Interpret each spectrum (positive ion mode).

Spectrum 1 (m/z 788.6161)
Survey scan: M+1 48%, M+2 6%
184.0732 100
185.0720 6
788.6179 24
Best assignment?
Ion C44H87NO8P+, likely [M+H]+ of C44H86NO8P; structure open. Class: Glycerophospholipids. Estimated probability 0.99. RT 5.1 min. CE 20.
Assigned peaks: 788.6179: precursor | 184.0732: C5H15NO4P+

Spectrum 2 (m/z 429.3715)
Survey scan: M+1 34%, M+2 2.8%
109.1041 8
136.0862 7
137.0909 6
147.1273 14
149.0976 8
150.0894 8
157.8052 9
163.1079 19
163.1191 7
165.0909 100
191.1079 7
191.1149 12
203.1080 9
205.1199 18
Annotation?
Composition C29H49O2+; not identified further. Estimated probability 0.94. RT 4.8 min. CE 20.
Assigned peaks: 203.1080: C13H15O2+ | 191.1079: C12H15O2+ | 165.0909: C10H13O2+

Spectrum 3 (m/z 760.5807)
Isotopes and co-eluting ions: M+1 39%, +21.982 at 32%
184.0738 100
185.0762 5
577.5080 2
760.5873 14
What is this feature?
phosphatidylcholine; PC 34:1; C42H82NO8P; [M+H]+. RT 5.0 min. CE 20.
Assigned peaks: 760.5873: precursor | 184.0738: C5H15NO4P+

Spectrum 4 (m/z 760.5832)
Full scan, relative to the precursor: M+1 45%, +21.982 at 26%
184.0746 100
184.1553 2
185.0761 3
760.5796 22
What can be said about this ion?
Lipid: PC 34:1 (C42H82NO8P, [M+H]+). RT 4.9 min. CE 20.

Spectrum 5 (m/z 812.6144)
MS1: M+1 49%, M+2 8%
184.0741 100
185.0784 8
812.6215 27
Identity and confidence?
Fragments are those of a phosphatidylcholine. Mass fits PC 38:3, C46H86NO8P, as [M+H]+. RT 4.9 min. CE 20.
Assigned peaks: 812.6215: precursor | 184.0741: C5H15NO4P+

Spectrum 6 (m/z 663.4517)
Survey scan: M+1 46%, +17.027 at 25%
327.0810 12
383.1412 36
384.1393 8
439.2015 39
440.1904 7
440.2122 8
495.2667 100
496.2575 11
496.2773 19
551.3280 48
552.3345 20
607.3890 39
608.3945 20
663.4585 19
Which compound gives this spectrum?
Putatively Tris(2,4-di-tert-butylphenyl)phosphate (C42H63O4P, [M+H]+): CC(C)(C)c1ccc(OP(=O)(Oc2ccc(C(C)(C)C)cc2C(C)(C)C)Oc2ccc(C(C)(C)C)cc2C(C)(C)C)c(C(C)(C)C)c1. Class: Organic acids and derivatives > Organic phosphoric acids and derivatives. RT 5.0 min. CE 20.
Assigned peaks: 663.4585: precursor | 607.3890: C38H56O4P+ | 552.3345: C34H49O4P+• | 551.3280: C34H48O4P+ | 495.2667: C30H40O4P+ | 439.2015: C26H32O4P+ | 383.1412: C22H24O4P+

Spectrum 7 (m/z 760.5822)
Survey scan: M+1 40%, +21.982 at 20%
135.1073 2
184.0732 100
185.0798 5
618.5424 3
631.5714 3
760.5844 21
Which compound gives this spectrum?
Level 3: PC 34:1 | C42H82NO8P | [M+H]+. RT 4.9 min. CE 20.
Assigned peaks: 760.5844: precursor | 185.0798: C9H13O4+ | 184.0732: C5H15NO4P+

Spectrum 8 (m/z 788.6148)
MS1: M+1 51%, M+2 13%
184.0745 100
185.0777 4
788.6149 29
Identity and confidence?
Level 3: PC 36:1 | C44H86NO8P | [M+H]+. RT 5.0 min. CE 20.

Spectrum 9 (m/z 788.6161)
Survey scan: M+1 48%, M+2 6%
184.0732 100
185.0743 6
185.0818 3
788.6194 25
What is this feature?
Level 3: PC 36:1 | C44H86NO8P | [M+H]+. RT 5.1 min. CE 20.
Assigned peaks: 788.6194: precursor | 184.0732: C5H15NO4P+

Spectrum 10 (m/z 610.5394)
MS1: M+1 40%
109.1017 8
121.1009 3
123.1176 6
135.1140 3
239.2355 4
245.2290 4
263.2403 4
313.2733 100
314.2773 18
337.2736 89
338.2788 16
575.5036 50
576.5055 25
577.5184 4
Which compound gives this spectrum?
Head-group and chain ions give diacylglycerol: DG 16:0_18:2, C37H68O5, [M+NH4]+. RT 5.1 min. CE 20.
Assigned peaks: 575.5036: C37H67O4+ | 337.2736: C21H37O3+ | 313.2733: C19H37O3+ | 239.2355: C16H31O+ | 123.1176: C9H15+ | 109.1017: C8H13+

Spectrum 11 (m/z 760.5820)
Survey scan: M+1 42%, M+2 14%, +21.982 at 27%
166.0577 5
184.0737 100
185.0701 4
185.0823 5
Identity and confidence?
PC 34:1, C42H82NO8P, [M+H]+; phosphatidylcholine by its class-specific fragments. RT 5.0 min. CE 20.
Assigned peaks: 184.0737: C5H15NO4P+

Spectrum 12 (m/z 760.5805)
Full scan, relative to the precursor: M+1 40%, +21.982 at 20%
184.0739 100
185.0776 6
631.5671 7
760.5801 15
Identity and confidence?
phosphatidylcholine; PC 34:1; C42H82NO8P; [M+H]+. RT 4.8 min. CE 20.
Assigned peaks: 760.5801: precursor | 631.5671: C41H75O4+ | 184.0739: C5H15NO4P+

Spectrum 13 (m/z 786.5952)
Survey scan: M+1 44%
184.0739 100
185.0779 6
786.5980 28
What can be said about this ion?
Composition C44H85NO8P+; not identified further. Class: Glycerophospholipids. Estimated probability 1.00. RT 4.9 min. CE 20.
Assigned peaks: 786.5980: precursor | 184.0739: C5H15NO4P+

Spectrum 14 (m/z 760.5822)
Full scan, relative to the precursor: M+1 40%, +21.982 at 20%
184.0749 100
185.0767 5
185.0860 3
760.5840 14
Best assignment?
[M+H]+ of PC 34:1, C42H82NO8P (rule-based lipid annotation). RT 4.9 min. CE 20.
Assigned peaks: 760.5840: precursor | 184.0749: C12H10NO+

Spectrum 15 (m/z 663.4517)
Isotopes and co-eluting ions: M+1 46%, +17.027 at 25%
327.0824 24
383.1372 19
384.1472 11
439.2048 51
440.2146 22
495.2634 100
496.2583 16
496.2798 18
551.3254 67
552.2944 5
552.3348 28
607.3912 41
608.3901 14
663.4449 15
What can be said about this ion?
Level 3: C42H63O4P | [M+H]+ | Tris(2,4-di-tert-butylphenyl)phosphate or isomer | CC(C)(C)c1ccc(OP(=O)(Oc2ccc(C(C)(C)C)cc2C(C)(C)C)Oc2ccc(C(C)(C)C)cc2C(C)(C)C)c(C(C)(C)C)c1. Class: Organic phosphoric acids and derivatives. RT 5.0 min. CE 20.
Assigned peaks: 607.3912: C38H56O4P+ | 552.3348: C34H49O4P+• | 551.3254: C34H48O4P+ | 495.2634: C30H40O4P+ | 439.2048: C26H32O4P+ | 384.1472: C22H25O4P+•

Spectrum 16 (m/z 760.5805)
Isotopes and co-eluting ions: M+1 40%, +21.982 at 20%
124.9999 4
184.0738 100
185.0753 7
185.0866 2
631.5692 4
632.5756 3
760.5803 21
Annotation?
Lipid: PC 34:1 (C42H82NO8P, [M+H]+). RT 4.8 min. CE 20.
Assigned peaks: 760.5803: precursor | 184.0738: C5H15NO4P+ | 124.9999: C2H6O4P+

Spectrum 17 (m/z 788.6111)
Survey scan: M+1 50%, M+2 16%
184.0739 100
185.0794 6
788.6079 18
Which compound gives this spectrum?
Fragments are those of a phosphatidylcholine. Mass fits PC 36:1, C44H86NO8P, as [M+H]+. RT 5.0 min. CE 20.
Assigned peaks: 788.6079: precursor | 184.0739: C5H15NO4P+

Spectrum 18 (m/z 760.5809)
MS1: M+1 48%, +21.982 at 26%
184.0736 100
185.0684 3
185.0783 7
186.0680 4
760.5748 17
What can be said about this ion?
PC 34:1, C42H82NO8P, [M+H]+; phosphatidylcholine by its class-specific fragments. RT 4.9 min. CE 20.
Assigned peaks: 184.0736: C5H15NO4P+

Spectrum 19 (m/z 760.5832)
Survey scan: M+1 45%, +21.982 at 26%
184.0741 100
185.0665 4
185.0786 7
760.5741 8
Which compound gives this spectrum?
[M+H]+ of PC 34:1, C42H82NO8P (rule-based lipid annotation). RT 4.9 min. CE 20.
Assigned peaks: 184.0741: C5H15NO4P+

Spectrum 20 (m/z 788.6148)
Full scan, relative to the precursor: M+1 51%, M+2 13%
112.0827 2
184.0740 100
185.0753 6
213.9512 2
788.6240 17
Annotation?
Lipid: PC 36:1 (C44H86NO8P, [M+H]+). RT 5.0 min. CE 20.
Assigned peaks: 788.6240: precursor | 184.0740: C5H15NO4P+

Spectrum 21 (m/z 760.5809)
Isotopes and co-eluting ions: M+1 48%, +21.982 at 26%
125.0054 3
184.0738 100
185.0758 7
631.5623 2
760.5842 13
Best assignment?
phosphatidylcholine; PC 34:1; C42H82NO8P; [M+H]+. Sum composition; the individual chains are not resolved. RT 4.9 min. CE 20.
Assigned peaks: 760.5842: precursor | 184.0738: C5H15NO4P+

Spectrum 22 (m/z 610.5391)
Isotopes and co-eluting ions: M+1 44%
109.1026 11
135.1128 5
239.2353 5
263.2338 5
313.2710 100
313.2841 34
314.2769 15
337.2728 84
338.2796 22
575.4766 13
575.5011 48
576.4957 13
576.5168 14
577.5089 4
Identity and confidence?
Head-group and chain ions give diacylglycerol: DG 16:0_18:2, C37H68O5, [M+NH4]+. RT 5.0 min. CE 20.
Assigned peaks: 576.4957: C36H66NO4+ | 575.5011: C37H67O4+ | 337.2728: C21H37O3+ | 239.2353: C16H31O+

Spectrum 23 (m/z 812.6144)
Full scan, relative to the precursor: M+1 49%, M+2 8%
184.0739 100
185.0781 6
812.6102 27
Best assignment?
phosphatidylcholine; PC 38:3; C46H86NO8P; [M+H]+. RT 4.9 min. CE 20.
Assigned peaks: 812.6102: precursor | 184.0739: C5H15NO4P+

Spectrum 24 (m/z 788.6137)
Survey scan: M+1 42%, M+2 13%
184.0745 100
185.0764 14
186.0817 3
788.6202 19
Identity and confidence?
Level 3: PC 36:1 | C44H86NO8P | [M+H]+. RT 4.9 min. CE 20.

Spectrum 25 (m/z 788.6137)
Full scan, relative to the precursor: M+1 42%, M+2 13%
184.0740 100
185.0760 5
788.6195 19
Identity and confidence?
PC 36:1, C44H86NO8P, [M+H]+; phosphatidylcholine by its class-specific fragments. Only the total of carbons and double bonds is known. RT 4.9 min. CE 20.
Assigned peaks: 788.6195: precursor | 184.0740: C5H15NO4P+

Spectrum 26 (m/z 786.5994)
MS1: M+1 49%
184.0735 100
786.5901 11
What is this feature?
PC 36:2, C44H84NO8P, [M+H]+; phosphatidylcholine by its class-specific fragments. Sum composition; the individual chains are not resolved. RT 4.9 min. CE 20.
Assigned peaks: 184.0735: C5H15NO4P+

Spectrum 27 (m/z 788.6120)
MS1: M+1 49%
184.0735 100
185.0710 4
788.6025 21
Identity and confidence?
phosphatidylcholine; PC 36:1; C44H86NO8P; [M+H]+. Sum composition; the individual chains are not resolved. RT 5.0 min. CE 20.
Assigned peaks: 184.0735: C5H15NO4P+

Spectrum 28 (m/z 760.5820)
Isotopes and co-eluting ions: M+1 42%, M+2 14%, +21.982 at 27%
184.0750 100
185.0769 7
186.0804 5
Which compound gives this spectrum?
[M+H]+ of PC 34:1, C42H82NO8P (rule-based lipid annotation). RT 4.9 min. CE 20.
Assigned peaks: 184.0750: C12H10NO+

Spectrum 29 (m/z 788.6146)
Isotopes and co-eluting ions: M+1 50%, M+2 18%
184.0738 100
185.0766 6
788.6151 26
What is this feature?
[M+H]+ of PC 36:1, C44H86NO8P (rule-based lipid annotation). RT 5.0 min. CE 20.
Assigned peaks: 788.6151: precursor | 184.0738: C5H15NO4P+

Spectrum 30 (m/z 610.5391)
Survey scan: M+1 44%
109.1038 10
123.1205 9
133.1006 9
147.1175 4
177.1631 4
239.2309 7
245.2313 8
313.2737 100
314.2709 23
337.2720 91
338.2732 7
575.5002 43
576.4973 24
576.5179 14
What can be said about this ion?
Composition C37H72NO5+; not identified further. Class: Glycerolipids. Estimated probability 0.99. RT 5.0 min. CE 20.
Assigned peaks: 576.4973: C36H66NO4+ | 575.5002: C37H67O4+ | 337.2720: C21H37O3+ | 314.2709: C18H36NO3+ | 313.2737: C19H37O3+ | 177.1631: C13H21+ | 147.1175: C11H15+ | 133.1006: C10H13+

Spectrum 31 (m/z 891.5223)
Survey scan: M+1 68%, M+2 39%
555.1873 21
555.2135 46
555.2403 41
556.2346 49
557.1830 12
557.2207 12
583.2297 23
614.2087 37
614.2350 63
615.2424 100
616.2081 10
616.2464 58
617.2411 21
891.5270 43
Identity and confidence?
Not annotated. RT 5.0 min. CE 20.

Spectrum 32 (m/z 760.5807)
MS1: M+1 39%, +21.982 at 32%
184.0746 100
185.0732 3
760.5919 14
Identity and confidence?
PC 34:1, C42H82NO8P, [M+H]+; phosphatidylcholine by its class-specific fragments. RT 5.0 min. CE 20.

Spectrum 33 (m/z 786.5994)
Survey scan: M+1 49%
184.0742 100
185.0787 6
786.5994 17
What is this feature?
Fragments are those of a phosphatidylcholine. Mass fits PC 36:2, C44H84NO8P, as [M+H]+. RT 4.9 min. CE 20.
Assigned peaks: 786.5994: precursor | 184.0742: C5H15NO4P+

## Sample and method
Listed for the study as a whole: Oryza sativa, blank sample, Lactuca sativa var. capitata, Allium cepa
Instrument: Waters Xevo G2 Q-Tof
Sample: cultivar: Trevino; tissue: leaf, stem; organism: Cichorium intybus; growth med: soil (promix and vermiculite)
Data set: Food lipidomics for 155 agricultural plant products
